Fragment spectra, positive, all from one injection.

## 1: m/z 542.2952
[58.965,0.02]; [59.976,0.01]; [66.980,0.01]; [70.066,0.32] = C4H8N+; [84.045,0.02]; [86.097,0.13] = C5H12N+; [106.916,0.01]; [130.050,0.02]; [147.077,0.23] = C5H11N2O3+; [158.093,0.02]; [168.077,0.08] = C7H10N3O2+; [186.088,0.12] = C7H12N3O3+; [227.104,0.03]; [236.140,0.03]; [244.130,1.00] = C10H18N3O4+; [277.759,0.02]; [282.146,0.09] = C13H20N3O4+; [299.173,0.07] = C13H23N4O4+; [334.916,0.02]; [408.719,0.02]; [418.793,0.02]; [524.283,0.02]
Result: Likely formula C23H39N7O8 ([M+H]+, ion C23H40N7O8+). Class: Polypeptides. Retention time: 5.0 min.
Chance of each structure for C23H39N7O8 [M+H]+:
  CC(C)CC(NC(=O)CNC(=O)C(N)CCC(N)=O)C(=O)N1CCCC1C(=O)NC(CCC(N)=O)C(=O)O (in silico) 10%
  CCC(C)C(NC(=O)CNC(=O)C(N)CCC(N)=O)C(=O)N1CCCC1C(=O)NC(CCC(N)=O)C(=O)O (in silico) 3%
  none of these 87%

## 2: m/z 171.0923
[69.071,0.02]; [72.045,0.02]; [72.082,0.01]; [73.029,0.02]; [83.086,0.01]; [86.097,0.04]; [89.072,0.04]; [97.066,0.02]; [98.097,0.01]; [102.969,0.02]; [114.092,0.01]; [115.051,0.01]; [120.979,0.02]; [126.092,0.02]; [144.081,0.28] = C10H10N+; [154.066,0.15] = C11H8N+; [156.069,0.04]; [157.019,0.02]; [169.077,0.02]; [171.092,1.00] = C11H11N2+ precursor
Result: Composition C11H11N2+; not identified further. Retention time: 5.1 min.

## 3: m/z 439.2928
[70.066,1.00] = C4H8N+; [72.092,0.03]; [86.097,0.22] = C5H12N+; [96.087,0.03]; [98.061,0.07] = C5H8NO+; [101.904,0.03]; [126.056,0.05] = C6H8NO2+; [139.932,0.04]; [183.150,0.35] = C10H19N2O+; [211.145,0.31] = C11H19N2O2+; [229.155,0.48] = C11H21N2O3+; [326.209,0.50] = C16H28N3O4+; [439.292,0.14] = C22H39N4O5+ precursor
Result: Likely formula C22H38N4O5 ([M+H]+, ion C22H39N4O5+). Retention time: 5.1 min.
Chance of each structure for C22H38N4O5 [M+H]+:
  CC(C)CC(N)C(=O)N1CCCC1C(=O)N1CCCC1C(=O)NC(CC(C)C)C(=O)O 4%
  CCC(C)C(NC(=O)C1CCCN1C(=O)C1CCCN1C(=O)C(N)CC(C)C)C(=O)O (in silico) 4%
  CCC(C)C(N)C(=O)N1CCCC1C(=O)N1CCCC1C(=O)NC(C(=O)O)C(C)CC (in silico) 3%
  CCC(C)C(N)C(=O)N1CCCC1C(=O)N1CCCC1C(=O)NC(CC(C)C)C(=O)O (in silico) 3%
  none of these 86%

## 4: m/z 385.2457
[70.066,1.00] = C4H8N+; [71.069,0.07]; [72.082,0.02]; [84.045,0.10] = C4H6NO+; [86.097,0.08] = C5H12N+; [101.072,0.13] = C4H9N2O+; [102.056,0.02]; [110.072,0.30] = C5H8N3+; [111.075,0.04]; [116.071,0.02]; [127.087,0.02]; [129.103,0.01]; [155.082,0.04] = C7H11N2O2+; [155.093,0.06] = C6H11N4O+; [169.134,0.03]; [183.150,0.09] = C10H19N2O+; [197.129,0.02]; [199.108,0.04]; [207.125,0.01]; [211.145,0.03]; [215.140,0.02]; [217.119,0.04] = C9H17N2O4+; [235.120,0.04]; [237.127,0.03]; [249.099,0.03]; [259.136,0.05]; [260.138,0.01]; [266.125,0.08]; [267.128,0.03]; [286.177,0.06] = C13H24N3O4+; [296.161,0.03]; [315.153,0.09]; [363.179,0.06]; [363.680,0.04]; [364.181,0.02]; [385.246,0.04] = C18H33N4O5+ precursor
Result: Likely formula C18H32N4O5 ([M+H]+, ion C18H33N4O5+). Class: Polypeptides. Retention time: 5.1 min.

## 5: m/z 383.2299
[56.050,0.03]; [70.066,1.00] = C4H8N+; [84.082,0.07] = C5H10N+; [86.097,0.12] = C5H12N+; [107.050,0.04] = C7H7O+; [127.087,0.31] = C6H11N2O+; [129.103,0.04] = C6H13N2O+; [155.082,0.54] = C7H11N2O2+; [167.082,0.06] = C8H11N2O2+; [183.150,0.03]; [195.077,0.07] = C9H11N2O3+; [198.033,0.03]; [209.128,0.04]; [217.134,0.04]; [224.764,0.03]; [229.155,0.59] = C11H21N2O3+; [240.172,0.03]; [240.851,0.03]; [244.167,0.16] = C11H22N3O3+; [268.166,0.07] = C13H22N3O3+; [270.146,0.04]; [286.177,0.15] = C13H24N3O4+; [341.048,0.13]; [344.678,0.03]; [365.111,0.04]; [383.229,0.26] = C18H31N4O5+ precursor
Result: Likely formula C18H30N4O5 ([M+H]+, ion C18H31N4O5+). Retention time: 5.1 min.
Chance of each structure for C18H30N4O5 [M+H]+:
  CCC(C)C(NC(=O)C1CCCN1C(=O)CNC(=O)C1CCCN1)C(=O)O (in silico) 13%
  CC(C)CC(NC(=O)C1CCCN1C(=O)CNC(=O)C1CCCN1)C(=O)O (in silico) 5%
  none of these 82%

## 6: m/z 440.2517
[64.060,0.01]; [70.066,1.00] = C4H8N+; [80.912,0.01]; [86.097,0.20] = C5H12N+; [87.056,0.18] = C3H7N2O+; [98.061,0.03]; [116.071,0.10] = C5H10NO2+; [125.071,0.03]; [126.055,0.03]; [129.103,0.03]; [155.082,0.02]; [167.082,0.18] = C8H11N2O2+; [171.077,0.02]; [183.150,0.20] = C10H19N2O+; [184.109,0.13] = C8H14N3O2+; [187.014,0.01]; [195.077,0.16] = C9H11N2O3+; [196.061,0.12] = C9H10NO4+; [211.145,0.20] = C11H19N2O2+; [212.104,0.96] = C9H14N3O3+; [212.148,0.02]; [213.088,0.21] = C9H13N2O4+; [229.155,0.25] = C11H21N2O3+; [230.114,0.21] = C9H16N3O4+; [230.160,0.02]; [244.130,0.02]; [286.056,0.02]; [310.141,0.08] = C14H20N3O5+; [325.188,0.18] = C15H25N4O4+; [327.167,0.38] = C14H23N4O5+; [327.210,0.02]; [341.373,0.02]; [343.198,0.07] = C15H27N4O5+; [423.226,0.05] = C20H31N4O6+; [440.252,0.57] = C20H34N5O6+ precursor
Result: Likely formula C20H33N5O6 ([M+H]+, ion C20H34N5O6+). Retention time: 5.1 min.
Chance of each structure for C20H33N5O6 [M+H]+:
  CCC(C)C(N)C(=O)N1CCCC1C(=O)NC(CC(N)=O)C(=O)N1CCCC1C(=O)O (in silico) 13%
  none of these 87%

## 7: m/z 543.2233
[51.952,0.03]; [64.896,0.02]; [64.973,0.02]; [70.066,0.15] = C4H8N+; [86.097,0.04] = C5H12N+; [129.103,0.03]; [147.077,0.05] = C5H11N2O3+; [200.206,0.03]; [213.271,0.03]; [244.130,0.23] = C10H18N3O4+; [245.133,0.20] = C19H17+; [271.227,0.03]; [283.106,1.00] = C14H16N2NaO3+; [417.792,0.03]
Result: Composition C28H32N4NaO6+; not identified further. Another ion of the same compound would help confirm this. Retention time: 5.1 min.

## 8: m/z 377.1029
[70.066,0.10]; [84.081,0.02]; [86.097,0.02]; [98.976,0.08]; [110.072,0.03]; [116.987,0.03]; [129.103,0.01]; [155.012,0.01]; [230.114,0.01]; [299.070,0.10]; [317.082,1.00] = C20H13O4+; [335.055,0.07] = C19H11O6+; [335.092,0.42] = C20H15O5+; [359.092,0.65] = C22H15O5+; [377.103,0.12] = C22H17O6+ precursor
Result: Composition C22H17O6+; not identified further. Retention time: 5.2 min.

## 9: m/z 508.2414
[60.045,0.08] = C2H6NO+; [70.066,1.00] = C4H8N+; [78.887,0.01]; [86.097,0.02]; [87.056,0.01]; [110.072,0.05] = C5H8N3+; [120.081,0.47] = C8H10N+; [141.103,0.52] = C7H13N2O+; [147.112,0.02]; [157.098,0.14] = C7H13N2O2+; [167.082,0.13] = C8H11N2O2+; [169.098,0.44] = C8H13N2O2+; [185.093,0.23] = C8H13N2O3+; [187.072,0.09] = C7H11N2O4+; [189.103,0.05] = C11H13N2O+; [207.113,0.36] = C11H15N2O2+; [208.108,0.01]; [235.108,0.17] = C12H15N2O3+; [238.119,0.17] = C11H16N3O3+; [243.150,0.02]; [249.025,0.01]; [253.118,0.10] = C12H17N2O4+; [256.130,0.21] = C11H18N3O4+; [280.097,0.06]; [314.151,0.06] = C17H20N3O3+; [322.141,0.11] = C15H20N3O5+; [332.161,0.07] = C17H22N3O4+; [340.150,0.02]; [357.192,0.05]; [375.204,0.10] = C19H27N4O4+; [383.451,0.01]; [385.188,0.06]; [403.199,0.10] = C20H27N4O5+; [419.191,0.02]; [437.204,0.12] = C20H29N4O7+; [508.242,0.25] = C23H34N5O8+ precursor
Result: Likely formula C23H33N5O8 ([M+H]+, ion C23H34N5O8+). Class: Polypeptides. Retention time: 5.2 min.
Chance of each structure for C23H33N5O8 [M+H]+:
  CC(N)C(=O)N1CCCC1C(=O)NC(CO)C(=O)NC(Cc1ccccc1)C(=O)NC(CO)C(=O)O (in silico) 20%
  none of these 80%

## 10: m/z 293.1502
[70.066,0.44] = C4H8N+; [84.082,0.01]; [86.097,0.02]; [98.061,0.11] = C5H8NO+; [100.076,0.03]; [107.050,0.09] = C7H7O+; [112.076,0.03]; [113.071,0.02]; [119.050,0.02]; [121.065,0.02]; [125.072,0.02]; [129.103,0.01]; [130.087,0.19] = C6H12NO2+; [136.076,0.68] = C8H10NO+; [147.045,0.03]; [150.092,0.01]; [154.074,0.01]; [155.082,0.10] = C7H11N2O2+; [178.087,0.01]; [217.134,0.01]; [233.129,0.05] = C13H17N2O2+; [245.129,0.01]; [247.145,0.05] = C14H19N2O2+; [248.129,0.02]; [261.124,1.00] = C14H17N2O3+; [263.139,0.02]; [275.140,0.05] = C15H19N2O3+; [293.150,0.20] = C15H21N2O4+ precursor
Result: Likely formula C15H20N2O4 ([M+H]+, ion C15H21N2O4+). Retention time: 5.3 min.
Chance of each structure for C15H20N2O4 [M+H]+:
  COCCCC1NC(=O)C(Cc2ccc(O)cc2)NC1=O (in silico) 13%
  none of these 87%

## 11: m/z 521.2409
[70.066,0.35] = C4H8N+; [136.076,0.28] = C8H10NO+; [145.821,0.05]; [232.775,0.05]; [259.739,0.05]; [261.124,1.00] = C14H17N2O3+; [346.148,0.05]; [449.325,0.06]; [461.421,0.05]
Result: Composition C28H33N4O6+; not identified further. Class: Carboxylic acids and derivatives. Retention time: 5.3 min.

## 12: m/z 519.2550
[51.078,0.04]; [62.003,0.04] = C4N+; [70.066,0.11] = C4H8N+; [137.910,0.05]; [153.068,0.05]; [157.846,0.05]; [206.108,0.05]; [211.076,0.06] = C14H11O2+; [262.153,0.21] = C12H21N3NaO2+; [288.107,0.06] = C10H19NNaO7+; [299.064,0.06] = C10H11N4O7+; [308.158,0.07] = C10H22N5O6+; [324.104,0.05]; [365.151,0.08]; [380.396,0.06]; [394.178,0.26]; [405.211,0.12]; [430.243,1.00] = C20H33N5NaO4+; [502.228,0.52] = C22H33N5NaO7+; [519.256,0.95] = C22H36N6NaO7+ precursor
Result: Likely formula C22H36N6O7 ([M+Na]+, ion C22H36N6NaO7+). Retention time: 5.3 min.
Chance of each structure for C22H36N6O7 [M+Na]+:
  CCC(C)C(NC(=O)C1CCCN1C(=O)CN)C(=O)N1CCCC1C(=O)NC(CC(N)=O)C(=O)O 8%
  CC(C)CC(NC(=O)C1CCCN1C(=O)CN)C(=O)N1CCCC1C(=O)NC(CC(N)=O)C(=O)O (in silico) 3%
  none of these 89%

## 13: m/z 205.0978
[82.030,0.02]; [91.055,0.04] = C7H7+; [98.976,0.03]; [103.055,0.03]; [112.992,0.02]; [114.043,0.05]; [116.986,0.03]; [120.081,1.00] = C8H10N+; [130.963,0.02]; [131.002,0.03]; [131.050,0.08] = C9H7O+; [132.081,0.20] = C9H10N+; [146.060,0.05] = C9H8NO+; [148.076,0.04] = C9H10NO+; [148.974,0.01]; [149.013,0.01]; [149.024,0.02]; [159.092,0.01]; [160.076,0.06] = C10H10NO+; [163.018,0.04]; [163.028,0.01]; [173.013,0.01]; [177.103,0.21] = C10H13N2O+; [181.029,0.03]; [188.071,0.09] = C11H10NO2+; [190.997,0.01]; [205.098,0.31] = C11H13N2O2+ precursor
Result: Composition C11H13N2O2+; not identified further. Class: Carboxylic acids and derivatives. Retention time: 5.3 min.

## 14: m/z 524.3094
[59.985,0.02]; [70.066,0.46] = C4H8N+; [98.061,0.04]; [126.056,0.09] = C6H8NO2+; [183.150,0.13] = C10H19N2O+; [195.113,0.04] = C10H15N2O2+; [211.144,0.05] = C11H19N2O2+; [217.119,0.54] = C9H17N2O4+; [281.028,0.02]; [314.172,1.00] = C14H24N3O5+; [336.172,0.02]; [386.385,0.03]; [439.407,0.03]; [486.952,0.02]; [500.347,0.02]; [524.311,0.03] = C25H42N5O7+ precursor
Result: Likely formula C25H41N5O7 ([M+H]+, ion C25H42N5O7+). Class: Polypeptides. Retention time: 5.3 min.
Chance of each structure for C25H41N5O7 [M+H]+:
  CCC(C)C(NC(=O)C1CCCN1)C(=O)N1CCCC1C(=O)N1CCCC1C(=O)NC(C(=O)O)C(C)O (in silico) 13%
  none of these 87%

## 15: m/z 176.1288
[62.061,1.00] = C2H8NO+; [69.071,0.14] = C5H9+; [70.030,0.02]; [72.045,0.01]; [88.040,0.02]; [98.976,0.03]; [116.071,0.01]; [116.986,0.02]; [120.020,0.03]; [130.066,0.06]; [140.107,0.03]; [148.076,0.04]; [158.060,0.03]; [158.118,0.10] = C8H16NO2+; [176.129,0.24] = C8H18NO3+ precursor
Result: Likely formula C8H17NO3 ([M+H]+, ion C8H18NO3+). Class: Organonitrogen compounds. Retention time: 5.3 min.

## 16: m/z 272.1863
[58.066,0.92] = C3H8N+; [70.066,0.05] = C4H8N+; [81.071,0.09] = C6H9+; [84.082,0.08] = C5H10N+; [86.097,0.01]; [115.040,0.06] = C5H7O3+; [116.071,0.02]; [123.117,0.26] = C9H15+; [133.050,0.01]; [140.144,0.09] = C9H18N+; [272.186,1.00] = C14H26NO4+ precursor
Result: Likely formula C14H25NO4 ([M+H]+, ion C14H26NO4+). Class: Fatty Acyls. Retention time: 5.4 min.
Chance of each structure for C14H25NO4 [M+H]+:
  COC(=O)CCC(=O)OC1CC(C)(C)NC(C)(C)C1 25%
  CC1(C)CC(OC(=O)CCCC(=O)O)CC(C)(C)N1 23%
  CC(CC(=O)OC1CC(C)(C)NC(C)(C)C1)C(=O)O 4%
  none of these 48%

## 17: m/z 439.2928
[52.000,0.02]; [70.066,1.00] = C4H8N+; [84.081,0.02]; [86.097,0.27] = C5H12N+; [98.061,0.10] = C5H8NO+; [110.072,0.04]; [117.058,0.02]; [126.055,0.05] = C6H8NO2+; [180.029,0.02]; [183.150,0.32] = C10H19N2O+; [190.088,0.03]; [211.145,0.45] = C11H19N2O2+; [217.905,0.02]; [229.155,0.57] = C11H21N2O3+; [251.153,0.03]; [326.208,0.56] = C16H28N3O4+; [343.301,0.03]; [387.996,0.03]; [415.863,0.03]; [428.846,0.03]; [439.292,0.11] = C22H39N4O5+ precursor
Result: Likely formula C22H38N4O5 ([M+H]+, ion C22H39N4O5+). Class: Polypeptides. Retention time: 5.4 min.
Chance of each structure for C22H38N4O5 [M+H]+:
  CC(C)CC(N)C(=O)N1CCCC1C(=O)N1CCCC1C(=O)NC(CC(C)C)C(=O)O 4%
  CCC(C)C(NC(=O)C1CCCN1C(=O)C1CCCN1C(=O)C(N)CC(C)C)C(=O)O (in silico) 4%
  CCC(C)C(N)C(=O)N1CCCC1C(=O)N1CCCC1C(=O)NC(C(=O)O)C(C)CC (in silico) 3%
  CCC(C)C(N)C(=O)N1CCCC1C(=O)N1CCCC1C(=O)NC(CC(C)C)C(=O)O (in silico) 3%
  none of these 86%

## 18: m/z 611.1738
[64.911,0.02]; [70.066,0.02]; [97.029,0.85] = C5H5O2+; [136.062,1.00] = C5H6N5+; [150.078,0.05] = C6H8N5+; [200.872,0.02]; [206.787,0.02]; [216.955,0.02]; [250.094,0.13]; [323.054,0.03]; [351.846,0.02]; [362.087,0.04]; [465.558,0.03]; [476.119,0.12]; [498.992,0.02]; [515.590,0.02]; [596.195,0.02]
Result: Likely formula C21H27N10O10P ([M+H]+, ion C21H28N10O10P+). Class: Purine nucleotides. Retention time: 5.4 min.

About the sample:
Organism: Bacillus amyloliquefaciens
MS platform: Q Exactive
Preparation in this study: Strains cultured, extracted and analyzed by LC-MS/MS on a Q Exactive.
Strain: GZYCT-4
Project: Tiny Earth JGI strains Batch 1
Keywords: Tiny Earth, JGI, Antibiotic Discovery
Repository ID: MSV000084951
